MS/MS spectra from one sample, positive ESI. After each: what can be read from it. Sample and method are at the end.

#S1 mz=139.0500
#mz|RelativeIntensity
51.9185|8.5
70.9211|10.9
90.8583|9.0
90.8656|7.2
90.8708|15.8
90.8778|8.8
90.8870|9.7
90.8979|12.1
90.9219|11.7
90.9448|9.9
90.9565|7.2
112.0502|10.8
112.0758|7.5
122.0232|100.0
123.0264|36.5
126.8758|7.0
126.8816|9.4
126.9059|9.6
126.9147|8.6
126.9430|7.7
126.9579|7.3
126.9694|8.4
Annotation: Likely formula C6H6N2O2 ([M+H]+, ion C6H7N2O2+). Estimated probability 0.99. It comes off at 89 s.
Assigned peaks: 122.0232 C6H4NO2+ loss of NH3
Chance of each structure for C6H6N2O2 [M+H]+: 0.35 6-aminonicotinic acid, Nc1ccc(C(=O)O)cn1; 0.65 none of these

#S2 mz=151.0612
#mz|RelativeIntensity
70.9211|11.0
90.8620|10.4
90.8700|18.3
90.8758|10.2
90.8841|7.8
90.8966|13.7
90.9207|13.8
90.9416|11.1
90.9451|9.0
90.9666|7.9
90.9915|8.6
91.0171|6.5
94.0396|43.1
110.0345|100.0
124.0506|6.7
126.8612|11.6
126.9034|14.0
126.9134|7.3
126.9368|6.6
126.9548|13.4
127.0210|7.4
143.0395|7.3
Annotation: Ion formula C6H7N4O+; adduct and structure open. Estimated probability 0.99. It comes off at 107 s.
Assigned peaks: 124.0506 C5H6N3O+ loss of HCN; 110.0345 C4H4N3O+ loss of C2H3N; 94.0396 C4H4N3+ loss of C2H3NO

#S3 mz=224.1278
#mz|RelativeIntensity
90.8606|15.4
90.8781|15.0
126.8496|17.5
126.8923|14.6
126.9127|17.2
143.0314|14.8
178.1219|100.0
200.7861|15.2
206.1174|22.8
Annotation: Ion formula C12H18NO3+; adduct and structure open. Estimated probability 0.98. It comes off at 206 s.
Assigned peaks: 206.1174 C12H16NO2+ loss of H2O; 178.1219 C11H16NO+ loss of CH2O2

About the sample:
Source: Homo sapiens
Mass spectrometer: LTQ Orbitrap
Treatment: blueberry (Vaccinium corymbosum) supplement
Method: positive ionization, DDA, LTQ Orbitrap
Time: 360 min
Material: urine
Study: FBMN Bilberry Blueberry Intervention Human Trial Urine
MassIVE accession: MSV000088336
